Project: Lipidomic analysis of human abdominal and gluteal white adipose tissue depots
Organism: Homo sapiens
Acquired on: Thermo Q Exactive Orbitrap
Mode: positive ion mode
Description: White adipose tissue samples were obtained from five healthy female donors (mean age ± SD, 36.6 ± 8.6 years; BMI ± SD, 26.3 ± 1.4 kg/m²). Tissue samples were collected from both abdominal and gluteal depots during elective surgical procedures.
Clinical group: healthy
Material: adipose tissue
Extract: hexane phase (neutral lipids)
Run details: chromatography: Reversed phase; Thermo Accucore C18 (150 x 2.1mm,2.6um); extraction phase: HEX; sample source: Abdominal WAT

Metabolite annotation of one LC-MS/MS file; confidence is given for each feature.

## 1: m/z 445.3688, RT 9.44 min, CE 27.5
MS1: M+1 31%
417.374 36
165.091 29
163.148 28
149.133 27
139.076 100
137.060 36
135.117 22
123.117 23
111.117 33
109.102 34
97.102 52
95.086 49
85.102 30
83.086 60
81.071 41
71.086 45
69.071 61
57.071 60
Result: The ion is C29H49O3+.
Peaks:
417.374 C28H49O2+
165.091 C10H13O2+
163.148 C12H19+
139.076 C8H11O2+
137.060 C8H9O2+
111.117 C8H15+
109.102 C8H13+
97.102 C7H13+
95.086 C7H11+
85.102 C6H13+
83.086 C6H11+
81.071 C6H9+
71.086 C5H11+
69.071 C5H9+
57.071 C4H9+
Possible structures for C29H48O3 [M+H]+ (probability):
CC(=CC(=O)c1c(C)c(O)c(C)c(C)c1O)CCCC(C)CCCC(C)CCCC(C)C (0.06)
CC(=CCC1=C(C)C(=O)C2(C)OC2(C)C1=O)CCCC(C)CCCC(C)CCCC(C)C (0.03)
Cc1c(C)c2c(c(C=O)c1O)CCC(C)(CCCC(C)CCCC(C)CCCC(C)C)O2 (0.03)
Cc1cc2c(c(C)c1O)C(=O)CC(C)(CCCC(C)CCCC(C)CCCCC(C)C)O2 (in silico) (0.03)
none of these (0.85)

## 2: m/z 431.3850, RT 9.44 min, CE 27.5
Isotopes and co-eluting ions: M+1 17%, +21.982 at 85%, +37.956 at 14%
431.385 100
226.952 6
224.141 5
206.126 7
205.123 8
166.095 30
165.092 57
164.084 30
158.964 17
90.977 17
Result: Unassigned.

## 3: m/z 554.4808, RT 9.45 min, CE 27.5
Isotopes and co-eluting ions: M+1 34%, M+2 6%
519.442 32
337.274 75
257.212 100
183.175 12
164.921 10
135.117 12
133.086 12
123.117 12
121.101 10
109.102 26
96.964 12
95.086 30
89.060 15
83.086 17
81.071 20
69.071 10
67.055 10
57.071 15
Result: Fragments are those of a diacylglycerol. Mass fits DG 12:0_18:2, C33H60O5, as [M+NH4]+. Double-bond positions are not determined.
Peaks:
519.442 C33H59O4+
337.274 C21H37O3+
257.212 C15H29O3+
183.175 C12H23O+
109.102 C8H13+
95.086 C7H11+
83.086 C6H11+
81.071 C6H9+
69.071 C5H9+
67.055 C5H7+
57.071 C4H9+

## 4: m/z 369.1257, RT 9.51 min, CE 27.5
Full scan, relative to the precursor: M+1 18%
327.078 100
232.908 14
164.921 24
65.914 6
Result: Ion C21H22O4P+, likely [M+H]+ of C21H21O4P; structure open. Likely class: Organic phosphoric acids and derivatives.
Peaks:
327.078 C18H16O4P+
Possible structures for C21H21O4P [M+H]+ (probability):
2-Isopropylphenyl diphenyl phosphate, CC(C)c1ccccc1OP(=O)(Oc1ccccc1)Oc1ccccc1 (0.24)
diphenyl (4-propan-2-ylphenyl) phosphate, CC(C)c1ccc(OP(=O)(Oc2ccccc2)Oc2ccccc2)cc1 (0.07)
none of these (0.69)

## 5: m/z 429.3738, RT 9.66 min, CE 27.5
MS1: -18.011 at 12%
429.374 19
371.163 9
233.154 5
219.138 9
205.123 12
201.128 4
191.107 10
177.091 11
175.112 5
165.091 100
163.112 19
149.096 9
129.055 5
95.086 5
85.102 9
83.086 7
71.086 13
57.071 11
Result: Not annotated.

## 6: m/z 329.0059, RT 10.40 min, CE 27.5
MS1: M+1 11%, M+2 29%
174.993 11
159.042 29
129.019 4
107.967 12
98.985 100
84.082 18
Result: No annotation.

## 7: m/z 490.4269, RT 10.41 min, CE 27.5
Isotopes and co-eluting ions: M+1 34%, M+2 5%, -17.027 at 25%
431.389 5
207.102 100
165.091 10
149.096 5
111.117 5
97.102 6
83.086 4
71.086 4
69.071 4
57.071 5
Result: Neutral formula C31H52O3 ([M+NH4]+); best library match alpha-TOCHOPHERYL ACETATE, SMILES CC(=O)Oc1c(C)c(C)c2c(c1C)CCC(C)(CCCC(C)CCCC(C)CCCC(C)C)O2. Chain, branch and double-bond positions are not determined.
Peaks:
431.389 C29H51O2+
207.102 C12H15O3+
165.091 C10H13O2+
149.096 C10H13O+
111.117 C8H15+
97.102 C7H13+
83.086 C6H11+
71.086 C5H11+
69.071 C5H9+
57.071 C4H9+

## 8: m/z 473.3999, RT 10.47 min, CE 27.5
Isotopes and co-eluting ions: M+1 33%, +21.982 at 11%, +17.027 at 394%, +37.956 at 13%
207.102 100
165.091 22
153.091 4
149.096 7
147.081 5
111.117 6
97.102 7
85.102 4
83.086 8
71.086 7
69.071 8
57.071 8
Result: Neutral formula C31H52O3 ([M+H]+); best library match alpha-TOCHOPHERYL ACETATE, SMILES CC(=O)Oc1c(C)c(C)c2c(c1C)CCC(C)(CCCC(C)CCCC(C)CCCC(C)C)O2. Branching and double-bond position are not determined by this spectrum. Belongs to Lipids and lipid-like molecules > Prenol lipids.
Peaks:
207.102 C12H15O3+
165.091 C10H13O2+
153.091 C9H13O2+
149.096 C10H13O+
147.081 C10H11O+
111.117 C8H15+
97.102 C7H13+
85.102 C6H13+
83.086 C6H11+
71.086 C5H11+
69.071 C5H9+
57.071 C4H9+

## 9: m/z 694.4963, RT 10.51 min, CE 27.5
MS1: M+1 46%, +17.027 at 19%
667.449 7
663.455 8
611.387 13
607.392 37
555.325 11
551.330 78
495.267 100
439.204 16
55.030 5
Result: Unknown.

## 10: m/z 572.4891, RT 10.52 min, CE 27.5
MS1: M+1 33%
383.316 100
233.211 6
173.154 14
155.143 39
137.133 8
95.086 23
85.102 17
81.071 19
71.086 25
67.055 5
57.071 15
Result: Level 3: TG 30:0 | C33H62O6 | [M+NH4]+. Only the total of carbons and double bonds is known.
Peaks:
383.316 C23H43O4+
233.211 C13H29O3+
173.154 C10H21O2+
155.143 C10H19O+
137.133 C10H17+
95.086 C7H11+
85.102 C6H13+
81.071 C6H9+
71.086 C5H11+
67.055 C5H7+
57.071 C4H9+

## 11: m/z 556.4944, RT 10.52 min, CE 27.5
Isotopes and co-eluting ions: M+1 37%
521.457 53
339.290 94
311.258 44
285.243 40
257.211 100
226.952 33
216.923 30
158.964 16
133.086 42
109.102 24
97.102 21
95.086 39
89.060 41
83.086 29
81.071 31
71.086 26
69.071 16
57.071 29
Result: diacylglycerol; DG 30:1; C33H62O5; [M+NH4]+. Only the total of carbons and double bonds is known.
Peaks:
521.457 C33H61O4+
311.258 C19H35O3+
285.243 C17H33O3+
257.211 C15H29O3+
109.102 C8H13+
97.102 C7H13+
95.086 C7H11+
83.086 C6H11+
81.071 C6H9+
71.086 C5H11+
69.071 C5H9+
57.071 C4H9+

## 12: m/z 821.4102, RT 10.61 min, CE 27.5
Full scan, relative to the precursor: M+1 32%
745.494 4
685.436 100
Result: Not annotated.

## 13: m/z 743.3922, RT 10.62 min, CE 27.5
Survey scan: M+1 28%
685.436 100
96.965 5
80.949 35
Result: Not annotated.

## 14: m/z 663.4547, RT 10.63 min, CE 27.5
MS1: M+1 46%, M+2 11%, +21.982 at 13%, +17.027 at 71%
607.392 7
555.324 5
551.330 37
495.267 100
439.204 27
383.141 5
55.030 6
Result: C42H63O4P, seen as [M+H]+. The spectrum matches Tris(2,4-di-tert-butylphenyl)phosphate, CC(C)(C)c1ccc(OP(=O)(Oc2ccc(C(C)(C)C)cc2C(C)(C)C)Oc2ccc(C(C)(C)C)cc2C(C)(C)C)c(C(C)(C)C)c1 (MSI level 2).
Peaks:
607.392 C38H56O4P+
551.330 C34H48O4P+
495.267 C30H40O4P+
439.204 C26H32O4P+
383.141 C22H24O4P+

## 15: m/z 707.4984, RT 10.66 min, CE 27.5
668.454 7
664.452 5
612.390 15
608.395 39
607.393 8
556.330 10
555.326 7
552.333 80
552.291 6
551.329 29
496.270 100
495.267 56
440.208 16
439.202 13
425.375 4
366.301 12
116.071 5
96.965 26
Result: Not annotated.

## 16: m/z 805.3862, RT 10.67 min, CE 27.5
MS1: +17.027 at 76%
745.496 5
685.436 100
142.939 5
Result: No confident match or formula.

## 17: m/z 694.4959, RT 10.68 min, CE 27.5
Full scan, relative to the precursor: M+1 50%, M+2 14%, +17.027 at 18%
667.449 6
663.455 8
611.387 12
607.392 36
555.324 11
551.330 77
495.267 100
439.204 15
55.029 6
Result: Unassigned.

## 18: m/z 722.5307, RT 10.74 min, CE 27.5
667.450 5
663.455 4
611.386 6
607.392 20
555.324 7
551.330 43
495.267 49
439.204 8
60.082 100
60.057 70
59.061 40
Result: Unknown.

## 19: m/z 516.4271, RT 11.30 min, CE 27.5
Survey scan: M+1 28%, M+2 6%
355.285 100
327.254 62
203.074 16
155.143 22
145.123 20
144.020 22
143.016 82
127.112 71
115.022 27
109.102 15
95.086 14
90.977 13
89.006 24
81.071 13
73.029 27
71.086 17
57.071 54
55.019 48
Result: Best ion formula, uncertain: C29H58NO6+.
Peaks:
355.285 C21H39O4+
327.254 C19H35O4+
155.143 C10H19O+
145.123 C8H17O2+
127.112 C8H15O+
109.102 C8H13+
95.086 C7H11+
81.071 C6H9+
73.029 C3H5O2+
71.086 C5H11+
57.071 C4H9+
55.019 C3H3O+

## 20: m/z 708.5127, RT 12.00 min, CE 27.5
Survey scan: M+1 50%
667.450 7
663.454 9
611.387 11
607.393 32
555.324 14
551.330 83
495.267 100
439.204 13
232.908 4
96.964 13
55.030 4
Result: No annotation.
